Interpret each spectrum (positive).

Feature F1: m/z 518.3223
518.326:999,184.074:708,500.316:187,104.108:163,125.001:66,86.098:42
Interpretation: Lipid: LPC 18:3 (C26H48NO7P, [M+H]+). Double-bond position and branching are not determined. RT = 6.1 min.
Fragment ions: m/z 518.326 precursor; m/z 500.316 C26H47NO6P+ (loss of H2O); m/z 184.074 C5H15NO4P+; m/z 125.001 C2H6O4P+; m/z 104.108 C5H14NO+; m/z 86.098 C5H12N+

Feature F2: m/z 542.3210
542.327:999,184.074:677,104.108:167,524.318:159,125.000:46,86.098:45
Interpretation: Lipid: LPC 20:5 (C28H48NO7P, [M+H]+). The chain is known only by its carbons and double bonds. RT = 6.2 min.
Fragment ions: m/z 542.327 precursor; m/z 524.318 C28H47NO6P+ (loss of H2O); m/z 184.074 C5H15NO4P+; m/z 125.000 C2H6O4P+; m/z 104.108 C5H14NO+

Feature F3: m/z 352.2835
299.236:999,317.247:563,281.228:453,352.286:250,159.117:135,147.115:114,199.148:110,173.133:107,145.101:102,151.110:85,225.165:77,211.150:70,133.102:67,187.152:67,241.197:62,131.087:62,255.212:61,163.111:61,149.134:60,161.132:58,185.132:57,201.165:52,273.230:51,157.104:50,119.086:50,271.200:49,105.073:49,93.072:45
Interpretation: Level 3: related to the [M+NH4]+ ion of cholestan-6-oxo-3,5-diol (LMST01010126), CC(C)CCCC(C)C1CCC2C3CC(=O)C4(O)CC(O)CCC4(C)C3CCC12C, with -C6H12 (-84.0939 Da). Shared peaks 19, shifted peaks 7. Formula C21H34O3, [M+NH4]+. The link is tentative. RT = 6.3 min.
Fragment ions: m/z 352.286 precursor; m/z 317.247 C21H33O2+ (loss of H2O + NH3); m/z 299.236 C21H31O+ (loss of 2 H2O + NH3); m/z 281.228 C21H29+ (loss of H9NO3); m/z 255.212 C19H27+ (loss of C2H11NO3); m/z 241.197 C18H25+ (loss of C3H13NO3); m/z 185.132 C14H17+ (loss of C7H21NO3); m/z 161.132 C12H17+ (loss of C9H21NO3); m/z 159.117 C12H15+ (loss of C9H23NO3); m/z 145.101 C11H13+; m/z 131.087 C10H11+; m/z 119.086 C9H11+

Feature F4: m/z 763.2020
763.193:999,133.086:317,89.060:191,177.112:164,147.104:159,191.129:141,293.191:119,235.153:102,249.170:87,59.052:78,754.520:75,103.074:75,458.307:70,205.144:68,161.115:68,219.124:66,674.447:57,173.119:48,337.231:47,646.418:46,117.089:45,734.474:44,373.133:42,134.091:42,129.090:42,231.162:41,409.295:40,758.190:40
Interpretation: No confident match or formula. RT = 6.5 min

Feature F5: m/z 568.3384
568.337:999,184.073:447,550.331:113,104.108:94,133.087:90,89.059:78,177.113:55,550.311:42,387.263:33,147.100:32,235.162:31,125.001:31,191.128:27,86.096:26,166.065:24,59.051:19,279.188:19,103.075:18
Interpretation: Lipid: LPC 22:6 (C30H50NO7P, [M+H]+). The chain is known only by its carbons and double bonds. RT = 6.5 min.
Fragment ions: m/z 568.337 precursor; m/z 550.331 C30H49NO6P+ (loss of H2O); m/z 191.128 C9H19O4+; m/z 125.001 C2H6O4P+; m/z 104.108 C5H14NO+; m/z 103.075 C5H11O2+; m/z 86.096 C5H12N+; m/z 59.051 C3H7O+

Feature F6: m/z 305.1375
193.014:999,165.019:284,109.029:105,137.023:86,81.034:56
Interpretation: Best ion formula, uncertain: C17H21O5+. RT = 6.6 min.
Fragment ions: m/z 193.014 C9H5O5+ (loss of C8H16); m/z 165.019 C8H5O4+ (loss of C9H16O); m/z 137.023 C7H5O3+ (loss of C10H16O2); m/z 109.029 C6H5O2+ (loss of C11H16O3); m/z 81.034 C5H5O+

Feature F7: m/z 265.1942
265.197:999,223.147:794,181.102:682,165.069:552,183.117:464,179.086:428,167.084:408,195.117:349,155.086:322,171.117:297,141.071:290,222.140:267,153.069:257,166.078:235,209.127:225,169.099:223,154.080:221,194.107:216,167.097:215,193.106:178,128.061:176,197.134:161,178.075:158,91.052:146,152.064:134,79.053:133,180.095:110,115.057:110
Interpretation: Best ion formula, uncertain: C20H25+. RT = 7.1 min.
Fragment ions: m/z 265.197 precursor; m/z 223.147 C17H19+ (loss of C3H6); m/z 197.134 C15H17+ (loss of C5H8); m/z 195.117 C15H15+ (loss of C5H10); m/z 183.117 C14H15+ (loss of C6H10); m/z 181.102 C14H13+ (loss of C6H12); m/z 179.086 C14H11+ (loss of C6H14); m/z 171.117 C13H15+ (loss of C7H10); m/z 165.069 C13H9+ (loss of C7H16); m/z 155.086 C12H11+ (loss of C8H14); m/z 141.071 C11H9+ (loss of C9H16); m/z 79.053 C6H7+ (loss of C14H18)

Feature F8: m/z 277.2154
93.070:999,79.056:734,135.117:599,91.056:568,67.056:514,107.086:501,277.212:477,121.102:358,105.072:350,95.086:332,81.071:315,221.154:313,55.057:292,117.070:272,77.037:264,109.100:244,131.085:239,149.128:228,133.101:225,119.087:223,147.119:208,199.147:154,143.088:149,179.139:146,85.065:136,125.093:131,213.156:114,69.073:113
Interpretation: The ion is C18H29O2+. Class: Fatty Acyls. May be an in-source fragment. RT = 7.2 min.
Fragment ions: m/z 221.154 C14H21O2+ (loss of C4H8); m/z 147.119 C11H15+ (loss of C7H14O2); m/z 135.117 C10H15+ (loss of C8H14O2); m/z 133.101 C10H13+ (loss of C8H16O2); m/z 131.085 C10H11+ (loss of C8H18O2); m/z 121.102 C9H13+ (loss of C9H16O2); m/z 119.087 C9H11+ (loss of C9H18O2); m/z 117.070 C9H9+ (loss of C9H20O2); m/z 109.100 C8H13+ (loss of C10H16O2); m/z 107.086 C8H11+ (loss of C10H18O2); m/z 95.086 C7H11+ (loss of C11H18O2); m/z 93.070 C7H9+ (loss of C11H20O2); m/z 85.065 C5H9O+ (loss of C13H20O); m/z 81.071 C6H9+ (loss of C12H20O2); m/z 79.056 C6H7+ (loss of C12H22O2); m/z 67.056 C5H7+

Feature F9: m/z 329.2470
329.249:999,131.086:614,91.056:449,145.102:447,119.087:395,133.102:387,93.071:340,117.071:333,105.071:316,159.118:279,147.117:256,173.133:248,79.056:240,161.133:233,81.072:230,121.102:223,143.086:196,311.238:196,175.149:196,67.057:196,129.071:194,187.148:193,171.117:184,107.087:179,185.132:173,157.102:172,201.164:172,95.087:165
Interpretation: C22H32O2, seen as [M+H]+: FA 22:6. The chain is known only by its carbons and double bonds. Class: fatty acid. RT = 8.7 min.
Fragment ions: m/z 329.249 precursor; m/z 311.238 C22H31O+ (loss of H2O); m/z 201.164 C15H21+ (loss of C7H12O2); m/z 187.148 C14H19+ (loss of C8H14O2); m/z 185.132 C14H17+ (loss of C8H16O2); m/z 175.149 C13H19+ (loss of C9H14O2); m/z 173.133 C13H17+ (loss of C9H16O2); m/z 171.117 C13H15+ (loss of C9H18O2); m/z 161.133 C12H17+ (loss of C10H16O2); m/z 159.118 C12H15+ (loss of C10H18O2); m/z 157.102 C12H13+ (loss of C10H20O2); m/z 147.117 C11H15+ (loss of C11H18O2); m/z 145.102 C11H13+ (loss of C11H20O2); m/z 143.086 C11H11+ (loss of C11H22O2); m/z 133.102 C10H13+ (loss of C12H20O2); m/z 131.086 C10H11+ (loss of C12H22O2); m/z 129.071 C10H9+; m/z 121.102 C9H13+; m/z 119.087 C9H11+; m/z 117.071 C9H9+; m/z 107.087 C8H11+; m/z 105.071 C8H9+; m/z 95.087 C7H11+; m/z 93.071 C7H9+; m/z 91.056 C7H7+

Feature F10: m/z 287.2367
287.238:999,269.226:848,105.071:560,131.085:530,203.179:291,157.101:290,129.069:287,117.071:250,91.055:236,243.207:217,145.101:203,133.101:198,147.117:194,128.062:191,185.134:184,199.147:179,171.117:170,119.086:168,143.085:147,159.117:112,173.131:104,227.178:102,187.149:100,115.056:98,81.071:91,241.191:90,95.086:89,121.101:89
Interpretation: The ion is C20H31O+. RT = 8.8 min.
Fragment ions: m/z 287.238 precursor; m/z 269.226 C20H29+ (loss of H2O); m/z 203.179 C15H23+ (loss of C5H8O); m/z 187.149 C14H19+ (loss of C6H12O); m/z 185.134 C14H17+ (loss of C6H14O); m/z 171.117 C13H15+ (loss of C7H16O); m/z 159.117 C12H15+ (loss of C8H16O); m/z 157.101 C12H13+ (loss of C8H18O); m/z 147.117 C11H15+ (loss of C9H16O); m/z 145.101 C11H13+ (loss of C9H18O); m/z 143.085 C11H11+ (loss of C9H20O); m/z 133.101 C10H13+ (loss of C10H18O); m/z 131.085 C10H11+ (loss of C10H20O); m/z 121.101 C9H13+ (loss of C11H18O); m/z 119.086 C9H11+ (loss of C11H20O); m/z 117.071 C9H9+ (loss of C11H22O); m/z 115.056 C9H7+ (loss of C11H24O); m/z 105.071 C8H9+ (loss of C12H22O); m/z 95.086 C7H11+ (loss of C13H20O); m/z 91.055 C7H7+ (loss of C13H24O); m/z 81.071 C6H9+

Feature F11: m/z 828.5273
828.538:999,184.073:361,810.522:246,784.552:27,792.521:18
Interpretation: No annotation. RT = 9.0 min

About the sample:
Organism: Homo sapiens
MS platform: Q-Tof Premier
Study design: Serum metabolomics of human samples analysed by LC-MS on a Q-Tof Premier.
Method: Q-Tof Premier
Material: serum
Study: serum metabolomics
Tags: serum, metabolomics
Repository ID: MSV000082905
